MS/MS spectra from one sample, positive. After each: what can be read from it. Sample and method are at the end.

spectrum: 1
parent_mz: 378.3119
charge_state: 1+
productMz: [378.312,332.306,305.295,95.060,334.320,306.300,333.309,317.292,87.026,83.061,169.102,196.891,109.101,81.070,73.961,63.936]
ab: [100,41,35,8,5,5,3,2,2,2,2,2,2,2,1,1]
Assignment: Ion C22H40N3O2+, likely [M+H]+ of C22H39N3O2; structure open. Class: Carboxylic acids and derivatives. RT 5.3 min.
Chance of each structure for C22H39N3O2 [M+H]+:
  19% CCCCCCCCCCCCCCCC1NC(C(=O)O)Cc2[nH]cnc21 (in silico)
  81% other
Assigned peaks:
  83.061: C4H7N2+
  95.060: C5H7N2+
  169.102: C13H13+
  305.295: C20H37N2+ loss of C2H3NO2
  332.306: C21H38N3+ loss of CH2O2
  378.312: C22H40N3O2+ precursor

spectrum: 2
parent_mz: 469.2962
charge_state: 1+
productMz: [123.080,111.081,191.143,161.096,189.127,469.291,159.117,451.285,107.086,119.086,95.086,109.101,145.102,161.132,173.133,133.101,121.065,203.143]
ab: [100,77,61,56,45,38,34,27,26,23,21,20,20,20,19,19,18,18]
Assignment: Ion formula C29H41O5+; adduct and structure open. RT 5.3 min.
Assigned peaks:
  95.086: C7H11+
  107.086: C8H11+
  109.101: C8H13+
  111.081: C7H11O+
  119.086: C9H11+
  121.065: C8H9O+
  123.080: C8H11O+
  133.101: C10H13+
  145.102: C11H13+
  159.117: C12H15+
  161.096: C11H13O+
  161.132: C12H17+
  173.133: C13H17+
  189.127: C13H17O+
  191.143: C13H19O+
  203.143: C14H19O+
  451.285: C29H39O4+ loss of H2O
  469.291: C29H41O5+ precursor

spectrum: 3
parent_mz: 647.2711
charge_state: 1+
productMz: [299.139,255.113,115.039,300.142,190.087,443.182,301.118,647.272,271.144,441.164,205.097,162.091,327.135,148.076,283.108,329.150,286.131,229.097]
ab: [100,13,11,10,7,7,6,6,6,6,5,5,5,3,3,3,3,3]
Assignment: Unassigned. RT 5.4 min.

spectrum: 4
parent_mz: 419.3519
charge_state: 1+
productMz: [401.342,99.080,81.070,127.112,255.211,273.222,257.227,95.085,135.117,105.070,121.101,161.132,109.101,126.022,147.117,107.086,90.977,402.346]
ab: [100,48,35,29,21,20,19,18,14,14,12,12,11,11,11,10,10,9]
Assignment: Ion C27H47O3+, likely [M+H]+ of C27H46O3; structure open. RT 5.4 min.
Assigned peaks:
  81.070: C6H9+
  95.085: C7H11+
  99.080: C6H11O+
  105.070: C8H9+
  107.086: C8H11+
  109.101: C8H13+
  121.101: C9H13+
  127.112: C8H15O+
  135.117: C10H15+
  147.117: C11H15+
  161.132: C12H17+
  257.227: C19H29+ loss of C8H18O3
  273.222: C19H29O+ loss of C8H18O2
  401.342: C27H45O2+ loss of H2O

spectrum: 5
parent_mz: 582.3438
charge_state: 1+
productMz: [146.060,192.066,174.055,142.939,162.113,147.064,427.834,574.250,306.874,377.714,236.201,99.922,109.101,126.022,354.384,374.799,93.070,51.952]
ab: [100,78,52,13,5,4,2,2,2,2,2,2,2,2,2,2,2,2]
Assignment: Ion formula C34H48NO7+; adduct and structure open. Class: Steroids and steroid derivatives. RT 5.4 min.
Assigned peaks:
  146.060: C9H8NO+
  162.113: C7H16NO3+
  174.055: C10H8NO2+
  192.066: C10H10NO3+

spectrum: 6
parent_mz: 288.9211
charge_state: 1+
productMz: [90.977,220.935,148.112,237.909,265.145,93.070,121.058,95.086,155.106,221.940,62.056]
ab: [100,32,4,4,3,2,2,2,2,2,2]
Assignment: Unassigned. RT 5.5 min.

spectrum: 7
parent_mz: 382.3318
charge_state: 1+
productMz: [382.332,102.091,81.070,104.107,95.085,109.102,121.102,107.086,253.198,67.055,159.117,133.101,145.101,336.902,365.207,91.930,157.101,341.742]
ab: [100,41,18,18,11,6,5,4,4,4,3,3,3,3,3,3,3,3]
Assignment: Ion formula C23H44NO3+; adduct and structure open. Class: Fatty Acyls. RT 5.5 min.
Assigned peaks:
  67.055: C5H7+
  81.070: C6H9+
  95.085: C7H11+
  102.091: C5H12NO+
  104.107: C5H14NO+
  107.086: C8H11+
  109.102: C8H13+
  121.102: C9H13+
  133.101: C10H13+
  145.101: C11H13+
  157.101: C12H13+
  159.117: C12H15+
  382.332: C23H44NO3+ precursor

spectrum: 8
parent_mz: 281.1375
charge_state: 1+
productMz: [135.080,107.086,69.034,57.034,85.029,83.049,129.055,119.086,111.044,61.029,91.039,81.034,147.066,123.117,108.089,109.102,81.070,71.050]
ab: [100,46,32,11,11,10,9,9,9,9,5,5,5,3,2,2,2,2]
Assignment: Ion formula C15H21O5+; adduct and structure open. RT 5.5 min.
Chance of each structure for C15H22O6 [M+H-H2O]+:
  27% Cc1ccc(C2OC(CO)C(O)C(C(O)CO)O2)cc1C
  9% Cc1ccc(C2OCC(O)C(C(O)C(O)CO)O2)cc1C
  7% Cc1ccc(C2OCC(O)C(C(O)C(O)CO)O2)c(C)c1
  57% other
Assigned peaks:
  57.034: C3H5O+
  61.029: C2H5O2+
  69.034: C4H5O+
  81.034: C5H5O+
  83.049: C5H7O+ loss of C10H14O4
  85.029: C4H5O2+ loss of C11H16O3
  91.039: C3H7O3+ loss of C12H14O2
  107.086: C8H11+ loss of C7H10O5
  111.044: C6H7O2+ loss of C9H14O3
  119.086: C9H11+ loss of C6H10O5
  129.055: C6H9O3+ loss of C9H12O2
  135.080: C9H11O+ loss of C6H10O4
  147.066: C6H11O4+ loss of C9H10O

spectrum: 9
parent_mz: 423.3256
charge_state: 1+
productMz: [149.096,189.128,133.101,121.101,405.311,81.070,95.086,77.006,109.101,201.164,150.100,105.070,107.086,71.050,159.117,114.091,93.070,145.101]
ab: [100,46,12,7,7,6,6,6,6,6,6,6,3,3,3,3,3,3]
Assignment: Ion formula C29H43O2+; adduct and structure open. RT 5.6 min.
Assigned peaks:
  81.070: C6H9+
  95.086: C7H11+
  105.070: C8H9+
  109.101: C8H13+
  121.101: C9H13+
  133.101: C10H13+
  149.096: C10H13O+
  189.128: C13H17O+
  201.164: C15H21+

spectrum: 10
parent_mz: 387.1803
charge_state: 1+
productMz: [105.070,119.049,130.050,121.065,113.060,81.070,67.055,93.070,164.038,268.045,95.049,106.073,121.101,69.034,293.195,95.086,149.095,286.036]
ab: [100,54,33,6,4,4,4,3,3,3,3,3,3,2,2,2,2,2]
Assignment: Ion formula C22H27O6+; adduct and structure open. RT 5.6 min.
Chance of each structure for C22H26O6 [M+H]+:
  41% Cc1ccc(C2OC3COC(c4ccc(C)cc4)OC3C(C(O)CO)O2)cc1
  59% other
Assigned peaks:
  105.070: C8H9+
  119.049: C8H7O+
  121.065: C8H9O+

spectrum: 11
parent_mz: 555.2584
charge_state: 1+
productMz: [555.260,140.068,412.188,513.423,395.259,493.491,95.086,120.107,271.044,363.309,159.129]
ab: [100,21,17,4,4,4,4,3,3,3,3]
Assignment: Unassigned. RT 5.6 min.

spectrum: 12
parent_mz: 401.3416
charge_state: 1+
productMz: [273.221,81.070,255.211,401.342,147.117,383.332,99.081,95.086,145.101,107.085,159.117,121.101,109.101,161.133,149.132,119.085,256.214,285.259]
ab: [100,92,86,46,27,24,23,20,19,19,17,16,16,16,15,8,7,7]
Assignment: Ion formula C27H45O2+; adduct and structure open. RT 5.6 min.
Assigned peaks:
  81.070: C6H9+
  95.086: C7H11+
  99.081: C6H11O+
  107.085: C8H11+
  109.101: C8H13+
  119.085: C9H11+
  121.101: C9H13+
  145.101: C11H13+
  147.117: C11H15+
  149.132: C11H17+
  159.117: C12H15+
  161.133: C12H17+
  255.211: C19H27+ loss of C8H18O2
  273.221: C19H29O+ loss of C8H16O
  285.259: C21H33+ loss of C6H12O2
  383.332: C27H43O+ loss of H2O
  401.342: C27H45O2+ precursor

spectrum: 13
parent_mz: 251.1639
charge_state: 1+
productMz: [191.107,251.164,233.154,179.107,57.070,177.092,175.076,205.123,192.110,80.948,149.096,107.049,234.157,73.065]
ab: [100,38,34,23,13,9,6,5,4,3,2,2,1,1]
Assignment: Ion C15H23O3+, likely [M+H]+ of C15H22O3; structure open. RT 5.6 min.
Assigned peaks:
  57.070: C4H9+ loss of C11H14O3
  177.092: C11H13O2+ loss of C4H10O
  179.107: C11H15O2+ loss of C4H8O
  191.107: C12H15O2+ loss of C3H8O
  205.123: C13H17O2+ loss of C2H6O
  233.154: C15H21O2+ loss of H2O
  251.164: C15H23O3+ precursor

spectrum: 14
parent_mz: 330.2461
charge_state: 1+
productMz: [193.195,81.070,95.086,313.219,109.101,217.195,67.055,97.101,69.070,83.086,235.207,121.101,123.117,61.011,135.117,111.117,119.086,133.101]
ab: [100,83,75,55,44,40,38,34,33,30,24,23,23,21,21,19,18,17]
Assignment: Level 4: C18H35NO2S | [M+H]+. RT 5.6 min.
Assigned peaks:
  61.011: C2H5S+
  67.055: C5H7+
  69.070: C5H9+
  81.070: C6H9+
  83.086: C6H11+
  95.086: C7H11+
  97.101: C7H13+
  109.101: C8H13+
  111.117: C8H15+
  119.086: C9H11+
  121.101: C9H13+
  123.117: C9H15+
  133.101: C10H13+ loss of C8H23NO2S
  135.117: C10H15+ loss of C8H21NO2S
  193.195: C14H25+ loss of C4H11NO2S
  217.195: C16H25+ loss of C2H11NO2S
  313.219: C18H33O2S+ loss of NH3

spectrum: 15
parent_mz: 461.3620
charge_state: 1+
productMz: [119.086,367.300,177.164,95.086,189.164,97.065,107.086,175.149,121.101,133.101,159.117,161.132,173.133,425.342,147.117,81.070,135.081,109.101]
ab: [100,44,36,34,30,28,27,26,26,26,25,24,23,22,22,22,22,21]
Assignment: Level 3: related to the [M+H-H2O]+ ion of Panaxatriol, CC1(C)CCCC(C)(C2CCC3(C)C2C(O)CC2C4(C)CCC(O)C(C)(C)C4C(O)CC23C)O1, with +O -CH2 (+1.9793 Da). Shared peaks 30, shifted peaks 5. That gives C29H49O4+. Treat the relationship as a lead only. RT 5.7 min.
Assigned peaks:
  81.070: C6H9+
  95.086: C7H11+
  97.065: C6H9O+
  107.086: C8H11+
  109.101: C8H13+
  119.086: C9H11+
  121.101: C9H13+
  133.101: C10H13+
  135.081: C9H11O+
  147.117: C11H15+
  159.117: C12H15+
  161.132: C12H17+
  173.133: C13H17+
  175.149: C13H19+
  177.164: C13H21+
  189.164: C14H21+
  425.342: C29H45O2+ loss of 2 H2O

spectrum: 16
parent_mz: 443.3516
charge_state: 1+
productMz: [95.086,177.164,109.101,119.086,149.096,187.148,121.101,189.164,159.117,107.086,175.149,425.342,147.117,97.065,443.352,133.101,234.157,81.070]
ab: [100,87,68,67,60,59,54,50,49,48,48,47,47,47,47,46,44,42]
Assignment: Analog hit: Betulonic acid | C=C(C)C1CCC2(C(=O)O)CCC3(C)C(CCC4C5(C)CCC(=O)C(C)(C)C5CCC43C)C12 | [M+H]+ | delta -12.0000 | -C. 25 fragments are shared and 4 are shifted. That gives C29H46O3 ([M+H]+). The link is tentative. RT 5.7 min.
Assigned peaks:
  81.070: C6H9+
  95.086: C7H11+
  107.086: C8H11+
  109.101: C8H13+
  119.086: C9H11+
  121.101: C9H13+
  133.101: C10H13+
  147.117: C11H15+
  159.117: C12H15+
  175.149: C13H19+
  177.164: C13H21+
  187.148: C14H19+
  189.164: C14H21+
  425.342: C29H45O2+ loss of H2O
  443.352: C29H47O3+ precursor

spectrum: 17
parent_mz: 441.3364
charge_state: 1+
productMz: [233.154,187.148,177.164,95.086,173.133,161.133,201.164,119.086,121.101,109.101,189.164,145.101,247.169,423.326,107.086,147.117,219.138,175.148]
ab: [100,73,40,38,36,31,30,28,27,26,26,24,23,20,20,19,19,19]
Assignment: Ion formula C29H45O3+; adduct and structure open. Class: Prenol lipids. RT 5.7 min.
Assigned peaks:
  95.086: C7H11+
  107.086: C8H11+
  109.101: C8H13+
  119.086: C9H11+
  121.101: C9H13+
  145.101: C11H13+
  147.117: C11H15+
  161.133: C12H17+
  173.133: C13H17+
  175.148: C13H19+
  177.164: C13H21+
  187.148: C14H19+
  189.164: C14H21+
  201.164: C15H21+
  219.138: C14H19O2+
  233.154: C15H21O2+
  247.169: C16H23O2+ loss of C13H22O
  423.326: C29H43O2+ loss of H2O

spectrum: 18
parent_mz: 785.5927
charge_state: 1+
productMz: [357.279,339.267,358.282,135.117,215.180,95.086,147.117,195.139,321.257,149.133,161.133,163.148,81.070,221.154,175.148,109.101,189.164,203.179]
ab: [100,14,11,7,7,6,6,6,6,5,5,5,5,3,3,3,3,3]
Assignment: Ion formula C48H81O8+; adduct and structure open. RT 5.7 min.
Chance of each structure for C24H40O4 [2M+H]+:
  30% Deoxycholic acid, CC(CCC(=O)O)C1CCC2C3CCC4CC(O)CCC4(C)C3CC(O)C12C
  14% ChenoDeoxyCholic acid, CC(CCC(=O)O)C1CCC2C3C(O)CC4CC(O)CCC4(C)C3CCC12C
  7% Hyodeoxycholic acid, CC(CCC(=O)O)C1CCC2C3CC(O)C4CC(O)CCC4(C)C3CCC12C
  4% 1beta,3alpha-Dihydroxy-5beta-cholan-24-oic Acid, CC(CCC(=O)O)C1CCC2C3CCC4CC(O)CC(O)C4(C)C3CCC12C
  4% CC(CCC(=O)O)C1CCC2C3CCC4CC(O)CCC4(C)C3C(O)CC12C
  41% other
Assigned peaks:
  81.070: C6H9+
  95.086: C7H11+
  135.117: C10H15+
  147.117: C11H15+
  149.133: C11H17+
  161.133: C12H17+
  163.148: C12H19+
  195.139: C12H19O2+
  215.180: C16H23+
  321.257: C24H33+
  339.267: C24H35O+
  357.279: C24H37O2+

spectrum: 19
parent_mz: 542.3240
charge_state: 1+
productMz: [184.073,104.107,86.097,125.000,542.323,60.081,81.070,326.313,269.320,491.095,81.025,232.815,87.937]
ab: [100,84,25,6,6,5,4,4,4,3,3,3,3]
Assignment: Fragments are those of a lysophosphatidylcholine. Mass fits LPC 20:5, C28H48NO7P, as [M+H]+. Double-bond position and branching are not determined. RT 5.7 min.
Assigned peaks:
  60.081: C3H10N+
  81.070: C6H9+
  86.097: C5H12N+
  104.107: C5H14NO+
  125.000: C2H6O4P+
  184.073: C5H15NO4P+
  542.323: C28H49NO7P+ precursor

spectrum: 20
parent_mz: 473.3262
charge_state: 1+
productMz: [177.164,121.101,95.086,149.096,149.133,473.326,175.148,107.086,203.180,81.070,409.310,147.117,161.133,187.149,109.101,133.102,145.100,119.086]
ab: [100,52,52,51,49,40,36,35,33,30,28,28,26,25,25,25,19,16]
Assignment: Level 3: related to the [M+H]+ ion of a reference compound, C=C(C)C1CCC2(C(=O)O)CCC3(C)C(CCC4C5(C)CCC(=O)C(C)(C)C5C(O)CC43C)C12, with +O -CH2 (+1.9793 Da). (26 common, 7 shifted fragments) Ion C29H45O5+, neutral C29H44O5. The link is tentative. RT 5.8 min.
Assigned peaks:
  81.070: C6H9+
  95.086: C7H11+
  107.086: C8H11+
  109.101: C8H13+
  119.086: C9H11+
  121.101: C9H13+
  133.102: C10H13+
  145.100: C11H13+
  147.117: C11H15+
  149.096: C10H13O+
  149.133: C11H17+
  161.133: C12H17+
  175.148: C13H19+
  177.164: C13H21+
  187.149: C14H19+
  203.180: C15H23+
  409.310: C28H41O2+ loss of CH2O2 + H2O
  473.326: C29H45O5+ precursor
